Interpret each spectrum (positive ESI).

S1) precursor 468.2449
mz:115.0756 ab:999 C6H11O2+
mz:129.0185 ab:149 C5H5O4+
mz:157.0135 ab:72 C6H5O5+
mz:183.0657 ab:101 C9H11O4+
mz:201.0757 ab:51 C9H13O5+
mz:211.0601 ab:44 C10H11O5+
mz:217.0347 ab:46 C8H9O7+
mz:229.0704 ab:53 C10H13O6+
mz:301.1289 ab:35
mz:361.1498 ab:56
mz:415.1799 ab:32
mz:433.1410 ab:39
mz:433.2040 ab:53
mz:447.3488 ab:32
Annotation: Likely formula C20H34O11 ([M+NH4]+, ion C20H38NO11+). RT = 329 s

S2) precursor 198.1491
mz:109.1014 ab:44 C8H13+ loss of C3H7NO2
mz:110.0967 ab:59 C7H12N+ loss of C4H8O2
mz:136.0218 ab:77
mz:137.0964 ab:22
mz:138.0915 ab:30 C8H12NO+ loss of C3H8O
mz:151.0091 ab:25
mz:152.1437 ab:225 C10H18N+ loss of CH2O2
mz:170.1544 ab:27 C10H20NO+ loss of CO
mz:179.9940 ab:71
mz:180.1386 ab:652 C11H18NO+ loss of H2O
mz:198.1491 ab:999 C11H20NO2+ precursor
Annotation: Composition C11H20NO2+; not identified further. RT = 330 s

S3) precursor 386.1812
mz:217.1221 ab:184 C14H17O2+
mz:227.1070 ab:186 C15H15O2+
mz:231.1023 ab:184
mz:245.1176 ab:258 C15H17O3+
mz:259.1330 ab:235 C16H19O3+
mz:273.1122 ab:254 C16H17O4+
mz:287.1279 ab:332 C17H19O4+ loss of CH9NO4
mz:291.1229 ab:338 C16H19O5+ loss of C2H9NO3
mz:305.1383 ab:627 C17H21O5+ loss of CH7NO3
mz:309.1334 ab:194 C16H21O6+ loss of C2H7NO2
mz:315.1227 ab:194 C18H19O5+ loss of H9NO3
mz:319.1180 ab:216 C17H19O6+ loss of CH9NO2
mz:323.1491 ab:426 C17H23O6+ loss of CH5NO2
mz:333.1332 ab:576 C18H21O6+ loss of 2 H2O + NH3
mz:333.1700 ab:261
mz:337.1290 ab:216 C17H21O7+ loss of CH7NO
mz:351.1441 ab:999 C18H23O7+ loss of H2O + NH3
mz:369.1557 ab:466 C18H25O8+ loss of NH3
Annotation: Likely formula C18H24O8 ([M+NH4]+, ion C18H28NO8+). RT = 317 s

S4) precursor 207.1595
mz:83.0858 ab:58 C6H11+
mz:89.0599 ab:999 C4H9O2+
mz:101.0963 ab:123 C6H13O+
mz:107.0704 ab:37
mz:133.0861 ab:125 C6H13O3+ loss of C4H10O
mz:145.1225 ab:31
mz:151.0968 ab:81 C6H15O4+ loss of C4H8
Annotation: Composition C10H23O4+; not identified further. RT = 317 s

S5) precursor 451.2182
mz:115.0756 ab:999 C6H11O2+
mz:129.0184 ab:196 C5H5O4+
mz:147.0291 ab:32
mz:157.0135 ab:81 C6H5O5+
mz:183.0656 ab:145 C9H11O4+
mz:201.0760 ab:62 C9H13O5+
mz:211.0603 ab:51 C10H11O5+
mz:217.0350 ab:36
mz:229.0709 ab:43 C10H13O6+
mz:301.1282 ab:40 C14H21O7+
mz:433.2037 ab:31
Annotation: Likely formula C20H34O11 ([M+H]+, ion C20H35O11+). RT = 328 s

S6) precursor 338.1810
mz:91.0755 ab:198 C4H11O2+
mz:129.0184 ab:999 C5H5O4+
mz:147.0290 ab:54 C5H7O5+
mz:157.0134 ab:60 C6H5O5+
mz:183.0654 ab:51 C9H11O4+
mz:185.0811 ab:751 C9H13O4+
mz:203.0915 ab:257 C9H15O5+
mz:265.1075 ab:31
mz:303.1438 ab:194 C14H23O7+ loss of H2O + NH3
mz:321.1333 ab:37
mz:321.1696 ab:78
Annotation: Likely formula C14H24O8 ([M+NH4]+, ion C14H28NO8+). Likely class: Carboxylic acids and derivatives. RT = 341 s

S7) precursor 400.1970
mz:81.0701 ab:332 C6H9+
mz:89.0599 ab:365 C4H9O2+
mz:133.0860 ab:625 C6H13O3+
mz:143.1068 ab:347 C8H15O2+
mz:273.1488 ab:335 C17H21O3+
mz:287.1278 ab:374 C17H19O4+
mz:291.1236 ab:271 C16H19O5+
mz:301.1435 ab:484 C18H21O4+ loss of CH9NO4
mz:305.1386 ab:414 C17H21O5+ loss of C2H9NO3
mz:319.1546 ab:588 C18H23O5+ loss of CH7NO3
mz:329.1389 ab:303 C19H21O5+ loss of H9NO3
mz:337.1281 ab:324 C17H21O7+ loss of C2H9NO
mz:337.1653 ab:399 C18H25O6+ loss of CH5NO2
mz:347.1497 ab:715 C19H23O6+ loss of 2 H2O + NH3
mz:351.1445 ab:310 C18H23O7+ loss of CH7NO
mz:365.1225 ab:343
mz:365.1603 ab:999 C19H25O7+ loss of H2O + NH3
mz:383.1742 ab:476
Annotation: Likely formula C19H26O8 ([M+NH4]+, ion C19H30NO8+). RT = 331 s

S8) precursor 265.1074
mz:119.0858 ab:62 C9H11+
mz:131.0860 ab:67 C10H11+
mz:145.1016 ab:66 C11H13+
mz:149.0237 ab:999 C8H5O3+
mz:159.0811 ab:71 C11H11O+
mz:159.1170 ab:69 C12H15+
mz:173.0963 ab:61 C12H13O+ loss of C2H4O4
mz:177.0912 ab:66 C11H13O2+ loss of C3H4O3
mz:187.1121 ab:67 C13H15O+ loss of CH2O4
mz:191.1067 ab:65 C12H15O2+ loss of C2H2O3
mz:205.0859 ab:77 C12H13O3+ loss of C2H4O2
mz:205.1226 ab:83
mz:207.0657 ab:430 C11H11O4+ loss of C3H6O
mz:219.1008 ab:66
mz:219.1376 ab:80
mz:247.0957 ab:56
mz:247.1323 ab:107
mz:265.1077 ab:246 C14H17O5+ precursor
Annotation: Composition C14H17O5+; not identified further. RT = 326 s

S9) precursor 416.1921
mz:87.0442 ab:226 C4H7O2+
mz:89.0599 ab:654 C4H9O2+
mz:115.0757 ab:195 C6H11O2+
mz:131.0705 ab:123 C6H11O3+
mz:133.0861 ab:999 C6H13O3+
mz:177.1125 ab:120 C8H17O4+
mz:239.1492 ab:214 C10H23O6+
mz:251.1490 ab:122 C11H23O6+
mz:269.1598 ab:157 C11H25O7+
mz:303.1230 ab:156 C17H19O5+
mz:317.1386 ab:147 C18H21O5+ loss of CH9NO4
mz:321.1336 ab:148 C17H21O6+ loss of C2H9NO3
mz:335.1492 ab:213 C18H23O6+ loss of CH7NO3
mz:349.1290 ab:128 C18H21O7+ loss of CH9NO2
mz:353.1608 ab:117 C18H25O7+ loss of CH5NO2
mz:363.1437 ab:185 C19H23O7+ loss of 2 H2O + NH3
mz:367.1385 ab:116 C18H23O8+ loss of CH7NO
mz:381.1542 ab:309 C19H25O8+ loss of H2O + NH3
Annotation: Likely formula C19H26O9 ([M+NH4]+, ion C19H30NO9+). RT = 330 s

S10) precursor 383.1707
mz:81.0702 ab:346 C6H9+
mz:87.0443 ab:122 C4H7O2+
mz:89.0599 ab:999 C4H9O2+
mz:99.0807 ab:387 C6H11O+
mz:117.0549 ab:193 C5H9O3+
mz:133.0862 ab:415 C6H13O3+
mz:171.1019 ab:182 C9H15O3+
mz:177.1124 ab:171 C8H17O4+
mz:195.1226 ab:165 C8H19O5+
mz:245.1169 ab:129 C15H17O3+
mz:259.1334 ab:118 C16H19O3+
mz:287.1279 ab:150 C17H19O4+ loss of C2H8O4
mz:301.1434 ab:181 C18H21O4+ loss of CH6O4
mz:305.1387 ab:116 C17H21O5+ loss of C2H6O3
mz:319.1545 ab:147 C18H23O5+ loss of CH2O2 + H2O
mz:347.1497 ab:138 C19H23O6+ loss of 2 H2O
mz:365.1593 ab:153 C19H25O7+ loss of H2O
mz:383.1691 ab:162 C19H27O8+ precursor
Annotation: Likely formula C19H26O8 ([M+H]+, ion C19H27O8+). RT = 326 s

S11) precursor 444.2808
mz:81.0701 ab:350 C6H9+
mz:87.0442 ab:184 C4H7O2+
mz:89.0599 ab:741 C4H9O2+
mz:99.0806 ab:368 C6H11O+
mz:117.0548 ab:999 C5H9O3+
mz:133.0861 ab:903 C6H13O3+
mz:143.1069 ab:560 C8H15O2+
mz:331.1178 ab:126
mz:331.1548 ab:122
mz:345.1708 ab:114
mz:349.1282 ab:109
mz:363.1422 ab:160
mz:391.1316 ab:118
mz:391.1817 ab:140
mz:395.1285 ab:99
mz:409.1422 ab:199
mz:409.1887 ab:102
mz:427.2517 ab:175
Annotation: Likely formula C19H38O10 ([M+NH4]+, ion C19H42NO10+). RT = 340 s

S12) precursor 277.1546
mz:96.0810 ab:45 C6H10N+
mz:124.0759 ab:495 C7H10NO+
mz:136.0759 ab:126 C8H10NO+
mz:157.1012 ab:32
mz:161.0963 ab:58 C11H13O+
mz:171.1168 ab:34
mz:186.1278 ab:36
mz:214.1229 ab:999 C14H16NO+ loss of CH5NO2
mz:217.1211 ab:32
mz:232.1334 ab:256 C14H18NO2+ loss of CH3NO
mz:259.1451 ab:235 C15H19N2O2+ loss of H2O
mz:260.1282 ab:109 C15H18NO3+ loss of NH3
mz:277.1551 ab:650 C15H21N2O3+ precursor
Annotation: Composition C15H21N2O3+; not identified further. RT = 341 s

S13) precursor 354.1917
mz:173.0967 ab:142 C12H13O+
mz:175.1119 ab:135 C12H15O+
mz:255.1385 ab:170 C17H19O2+ loss of CH9NO4
mz:259.1334 ab:156 C16H19O3+ loss of C2H9NO3
mz:273.1128 ab:112 C16H17O4+ loss of C2H11NO2
mz:273.1489 ab:206 C17H21O3+ loss of CH7NO3
mz:275.1643 ab:207 C17H23O3+ loss of CH5NO3
mz:283.1334 ab:131 C18H19O3+ loss of H9NO3
mz:291.1232 ab:118 C16H19O5+ loss of C2H9NO
mz:291.1594 ab:95 C17H23O4+ loss of CH5NO2
mz:301.1436 ab:323 C18H21O4+ loss of 2 H2O + NH3
mz:319.1179 ab:117
mz:319.1545 ab:355 C18H23O5+ loss of H2O + NH3
mz:322.1294 ab:127
mz:336.1458 ab:112
mz:337.1282 ab:151
mz:337.1647 ab:999 C18H25O6+ loss of NH3
mz:354.1941 ab:225 C18H28NO6+ precursor
Annotation: Composition C18H28NO6+; not identified further. RT = 320 s

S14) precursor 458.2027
mz:117.0548 ab:884 C5H9O3+
mz:127.0756 ab:896 C7H11O2+
mz:157.0864 ab:331 C8H13O3+
mz:299.1275 ab:328 C18H19O4+
mz:317.1387 ab:274 C18H21O5+
mz:327.1229 ab:309 C19H19O5+
mz:331.1174 ab:272 C18H19O6+
mz:331.1551 ab:273 C19H23O5+
mz:345.1338 ab:373 C19H21O6+
mz:359.1493 ab:484 C20H23O6+ loss of CH9NO4
mz:363.1446 ab:433 C19H23O7+ loss of C2H9NO3
mz:377.1612 ab:571 C20H25O7+ loss of CH7NO3
mz:387.1412 ab:277
mz:391.1400 ab:352 C20H23O8+ loss of CH9NO2
mz:395.1731 ab:356
mz:405.1544 ab:999 C21H25O8+ loss of 2 H2O + NH3
mz:423.1699 ab:887
mz:447.3503 ab:294
Annotation: Likely formula C21H28O10 ([M+NH4]+, ion C21H32NO10+). RT = 321 s

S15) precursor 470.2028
mz:269.1180 ab:313
mz:311.1271 ab:341 C19H19O4+
mz:315.1227 ab:328
mz:329.1390 ab:339 C19H21O5+
mz:339.1227 ab:294 C20H19O5+
mz:343.1549 ab:286 C20H23O5+
mz:357.1335 ab:438 C20H21O6+
mz:371.1493 ab:423 C21H23O6+ loss of CH9NO4
mz:375.1449 ab:445 C20H23O7+ loss of C2H9NO3
mz:389.1590 ab:644 C21H25O7+ loss of CH7NO3
mz:393.1540 ab:288 C20H25O8+ loss of C2H7NO2
mz:399.1394 ab:344
mz:403.1381 ab:331 C21H23O8+ loss of CH9NO2
mz:407.1748 ab:411
mz:417.1512 ab:810
mz:435.1641 ab:999 C22H27O9+ loss of H2O + NH3
mz:447.3451 ab:337
mz:453.1807 ab:357
Annotation: Likely formula C22H28O10 ([M+NH4]+, ion C22H32NO10+). RT = 318 s

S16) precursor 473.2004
mz:89.0600 ab:33 C4H9O2+
mz:95.0492 ab:25 C6H7O+
mz:109.0651 ab:22 C7H9O+
mz:131.0858 ab:20 C10H11+
mz:133.1017 ab:19 C10H13+
mz:135.0807 ab:21 C9H11O+
mz:197.0794 ab:44 C8H14NaO4+
mz:223.0587 ab:24 C9H12NaO5+
mz:241.0687 ab:20 C9H14NaO6+
mz:269.0637 ab:25 C10H14NaO7+
mz:313.1253 ab:92 C13H22NaO7+
mz:341.1215 ab:110 C14H22NaO8+
mz:401.1433 ab:55
mz:413.1791 ab:279 C18H30NaO9+ loss of C2H4O2
mz:420.1739 ab:23
mz:438.1888 ab:21
mz:447.3477 ab:25
mz:473.2002 ab:999 C20H34NaO11+ precursor
Annotation: Likely formula C20H34O11 ([M+Na]+, ion C20H34NaO11+). RT = 328 s

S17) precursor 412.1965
mz:116.1073 ab:310
mz:243.1380 ab:188 C16H19O2+
mz:267.1381 ab:190 C18H19O2+
mz:271.1335 ab:217 C17H19O3+
mz:285.1487 ab:244 C18H21O3+
mz:289.1431 ab:198 C17H21O4+
mz:299.1279 ab:225 C18H19O4+
mz:313.1432 ab:423 C19H21O4+ loss of CH9NO4
mz:317.1389 ab:289 C18H21O5+ loss of C2H9NO3
mz:331.1170 ab:233 C18H19O6+ loss of C2H11NO2
mz:331.1543 ab:597 C19H23O5+ loss of CH7NO3
mz:349.1280 ab:248 C18H21O7+ loss of C2H9NO
mz:349.1656 ab:407 C19H25O6+ loss of CH5NO2
mz:359.1494 ab:632 C20H23O6+ loss of 2 H2O + NH3
mz:363.1455 ab:202 C19H23O7+ loss of CH7NO
mz:377.1210 ab:218
mz:377.1602 ab:999 C20H25O7+ loss of H2O + NH3
mz:395.1736 ab:628
Annotation: Composition C20H30NO8+; not identified further. RT = 333 s

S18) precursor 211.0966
mz:105.0336 ab:621 C7H5O+
mz:107.0855 ab:49 C8H11+
mz:149.0598 ab:999 C9H9O2+ loss of C2H6O2
Annotation: Composition C11H15O4+; not identified further. Possibly formed in the source. RT = 343 s

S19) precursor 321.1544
mz:91.0755 ab:32
mz:111.0078 ab:31
mz:129.0183 ab:999 C5H5O4+
mz:139.0027 ab:161
mz:147.0289 ab:150 C5H7O5+
mz:157.0134 ab:361 C6H5O5+
mz:185.0811 ab:405 C9H13O4+
mz:203.0914 ab:84 C9H15O5+
Annotation: Likely formula C14H24O8 ([M+H]+, ion C14H25O8+). Likely class: Carboxylic acids and derivatives. RT = 345 s

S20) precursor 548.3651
mz:81.0702 ab:203 C6H9+
mz:83.0858 ab:42 C6H11+
mz:87.0443 ab:189 C4H7O2+
mz:89.0599 ab:999 C4H9O2+
mz:99.0806 ab:427 C6H11O+
mz:107.0705 ab:49 C4H11O3+
mz:131.0704 ab:35
mz:133.0861 ab:703 C6H13O3+
mz:143.1069 ab:249 C8H15O2+
mz:177.1124 ab:176 C8H17O4+
mz:187.1332 ab:255 C10H19O3+
mz:231.1595 ab:45 C12H23O4+
mz:239.1492 ab:48 C10H23O6+
mz:249.1699 ab:47 C12H25O5+
mz:283.1753 ab:55 C12H27O7+
mz:447.3470 ab:41
mz:531.3384 ab:181 C24H51O12+ loss of NH3
Annotation: Likely formula C24H50O12 ([M+NH4]+, ion C24H54NO12+). RT = 315 s

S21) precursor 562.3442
mz:81.0702 ab:178 C6H9+
mz:87.0443 ab:222 C4H7O2+
mz:89.0599 ab:999 C4H9O2+
mz:95.0492 ab:47 C6H7O+
mz:99.0806 ab:396 C6H11O+
mz:103.0392 ab:614 C4H7O3+
mz:107.0704 ab:49 C4H11O3+
mz:133.0862 ab:885 C6H13O3+
mz:143.1069 ab:243 C8H15O2+
mz:147.0653 ab:69 C6H11O4+
mz:163.0971 ab:44 C7H15O4+
mz:177.1125 ab:229 C8H17O4+
mz:187.1338 ab:124 C10H19O3+
mz:195.1232 ab:45 C8H19O5+
mz:231.1595 ab:97 C12H23O4+
mz:275.1854 ab:48 C14H27O5+
mz:447.3478 ab:68
mz:545.3178 ab:109 C24H49O13+ loss of NH3
Annotation: Likely formula C24H48O13 ([M+NH4]+, ion C24H52NO13+). RT = 324 s

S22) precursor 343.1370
mz:133.1009 ab:27 C10H13+
mz:173.0960 ab:29 C12H13O+
mz:177.0908 ab:29 C11H13O2+
mz:181.0846 ab:32 C8H14NaO3+
mz:187.1116 ab:29 C13H15O+
mz:191.1073 ab:27 C12H15O2+
mz:197.0787 ab:38 C8H14NaO4+
mz:205.0873 ab:29
mz:219.1016 ab:28 C13H15O3+
mz:225.0741 ab:31 C9H14NaO5+
mz:233.0809 ab:28 C13H13O4+
mz:233.1163 ab:27
mz:253.0689 ab:35 C10H14NaO6+ loss of C4H10O2
mz:269.0631 ab:48 C10H14NaO7+ loss of C4H10O
mz:271.0789 ab:204 C10H16NaO7+ loss of C4H8O
mz:297.1296 ab:123
mz:311.1337 ab:32
mz:343.1364 ab:999 C14H24NaO8+ precursor
Annotation: Likely formula C14H24O8 ([M+Na]+, ion C14H24NaO8+). RT = 346 s

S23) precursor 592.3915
mz:81.0702 ab:135 C6H9+
mz:87.0443 ab:171 C4H7O2+
mz:89.0599 ab:999 C4H9O2+
mz:99.0806 ab:259 C6H11O+
mz:107.0704 ab:33
mz:113.0962 ab:31
mz:131.0705 ab:48 C6H11O3+
mz:133.0861 ab:836 C6H13O3+
mz:143.1069 ab:214 C8H15O2+
mz:151.0968 ab:36
mz:177.1125 ab:209 C8H17O4+
mz:187.1332 ab:127 C10H19O3+
mz:195.1230 ab:48 C8H19O5+
mz:231.1595 ab:73 C12H23O4+
mz:239.1493 ab:47 C10H23O6+
mz:337.2224 ab:31
mz:575.3651 ab:97 C26H55O13+ loss of NH3
Annotation: Likely formula C26H54O13 ([M+NH4]+, ion C26H58NO13+). Likely class: Organooxygen compounds. RT = 324 s

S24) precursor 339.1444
mz:109.0651 ab:442 C7H9O+
mz:159.1172 ab:431 C12H15+
mz:173.0964 ab:458 C12H13O+
mz:175.1123 ab:409 C12H15O+
mz:187.1118 ab:466 C13H15O+
mz:215.1074 ab:585 C14H15O2+
mz:229.1228 ab:472 C15H17O2+
mz:233.1170 ab:440 C14H17O3+
mz:235.1334 ab:444 C14H19O3+
mz:257.1537 ab:410
mz:261.1115 ab:498 C15H17O4+ loss of C2H6O3
mz:275.1285 ab:672 C16H19O4+ loss of CH2O2 + H2O
mz:293.1383 ab:501 C16H21O5+ loss of CH2O2
mz:303.1234 ab:462 C17H19O5+ loss of 2 H2O
mz:303.1593 ab:519
mz:321.1343 ab:734 C17H21O6+ loss of H2O
mz:322.1711 ab:453
mz:339.1437 ab:999 C17H23O7+ precursor
Annotation: Composition C17H23O7+; not identified further. RT = 325 s

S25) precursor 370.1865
mz:141.0912 ab:513 C8H13O2+
mz:215.1074 ab:163
mz:229.1231 ab:235 C15H17O2+
mz:243.1387 ab:199 C16H19O2+
mz:257.1177 ab:176 C16H17O3+
mz:261.1486 ab:163 C16H21O3+
mz:271.1331 ab:298 C17H19O3+ loss of CH9NO4
mz:275.1279 ab:190 C16H19O4+ loss of C2H9NO3
mz:289.1436 ab:521 C17H21O4+ loss of CH7NO3
mz:293.1388 ab:176 C16H21O5+ loss of C2H7NO2
mz:299.1278 ab:161 C18H19O4+ loss of H9NO3
mz:307.1542 ab:320 C17H23O5+ loss of CH5NO2
mz:317.1388 ab:546 C18H21O5+ loss of 2 H2O + NH3
mz:335.1119 ab:306
mz:335.1494 ab:999 C18H23O6+ loss of H2O + NH3
mz:335.1860 ab:165
mz:353.1226 ab:224
mz:353.1604 ab:647 C18H25O7+ loss of NH3
Annotation: Likely formula C18H24O7 ([M+NH4]+, ion C18H28NO7+). RT = 325 s

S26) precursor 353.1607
mz:117.0548 ab:306 C5H9O3+
mz:157.1014 ab:308 C12H13+
mz:161.0965 ab:310 C11H13O+
mz:173.0964 ab:360 C12H13O+
mz:187.1121 ab:358 C13H15O+
mz:201.0911 ab:309 C13H13O2+
mz:215.1069 ab:375 C14H15O2+
mz:229.1225 ab:486 C15H17O2+
mz:243.1383 ab:484 C16H19O2+
mz:257.1178 ab:391 C16H17O3+ loss of C2H8O4
mz:271.1334 ab:440 C17H19O3+ loss of CH6O4
mz:275.1285 ab:366 C16H19O4+ loss of C2H6O3
mz:289.1439 ab:544 C17H21O4+ loss of CH2O2 + H2O
mz:307.1551 ab:342 C17H23O5+ loss of CH2O2
mz:317.1385 ab:544 C18H21O5+ loss of 2 H2O
mz:335.1504 ab:721 C18H23O6+ loss of H2O
mz:336.1489 ab:337
mz:353.1597 ab:999 C18H25O7+ precursor
Annotation: Likely formula C18H24O7 ([M+H]+, ion C18H25O7+). RT = 318 s

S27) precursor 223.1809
mz:81.0701 ab:60 C6H9+
mz:98.0966 ab:120 C6H12N+
mz:107.0858 ab:59 C8H11+
mz:119.0857 ab:41 C9H11+
mz:121.0649 ab:40 C8H9O+
mz:121.1013 ab:50 C9H13+
mz:123.0807 ab:69 C8H11O+
mz:135.0806 ab:46 C9H11O+ loss of C4H12N2
mz:145.1014 ab:41 C11H13+ loss of C2H10N2O
mz:149.0965 ab:55 C10H13O+ loss of C3H10N2
mz:159.1172 ab:49 C12H15+ loss of CH8N2O
mz:163.0756 ab:70
mz:163.1120 ab:74 C11H15O+ loss of C2H8N2
mz:165.0916 ab:43
mz:177.0913 ab:69
mz:177.1272 ab:41 C12H17O+ loss of CH6N2
mz:205.1223 ab:84
mz:223.1804 ab:999 C13H23N2O+ precursor
Annotation: Composition C13H23N2O+; not identified further. Another ion of the same compound would help confirm this. RT = 321 s

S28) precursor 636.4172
mz:81.0701 ab:84 C6H9+
mz:87.0442 ab:154 C4H7O2+
mz:89.0599 ab:999 C4H9O2+
mz:99.0805 ab:195 C6H11O+
mz:113.0962 ab:41 C7H13O+
mz:131.0705 ab:53 C6H11O3+
mz:133.0861 ab:929 C6H13O3+
mz:143.1069 ab:115 C8H15O2+
mz:151.0967 ab:50 C6H15O4+
mz:177.1124 ab:204 C8H17O4+
mz:187.1332 ab:66 C10H19O3+
mz:195.1229 ab:46 C8H19O5+
mz:231.1594 ab:104 C12H23O4+
mz:239.1490 ab:41 C10H23O6+
mz:275.1855 ab:33
mz:619.3907 ab:76 C28H59O14+ loss of NH3
Annotation: Likely formula C28H58O14 ([M+NH4]+, ion C28H62NO14+). RT = 333 s

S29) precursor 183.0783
mz:98.9843 ab:999 H4O4P+ loss of C6H12
mz:127.0156 ab:398 C2H8O4P+ loss of C4H8
mz:155.0470 ab:130 C4H12O4P+ loss of C2H4
Annotation: C6H15O4P, seen as [M+H]+; assigned to Triethyl phosphate, CCOP(=O)(OCC)OCC. RT = 321 s.
Ranked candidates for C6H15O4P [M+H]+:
Triethyl phosphate, CCOP(=O)(OCC)OCC 0.98
something else 0.02

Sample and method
Species named by the depositors: Coral reef
Material: seawater exudate (dissolved organic matter)
Setting: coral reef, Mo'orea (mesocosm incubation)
Data set: IIN - Coral Reef Metabolites Moorea
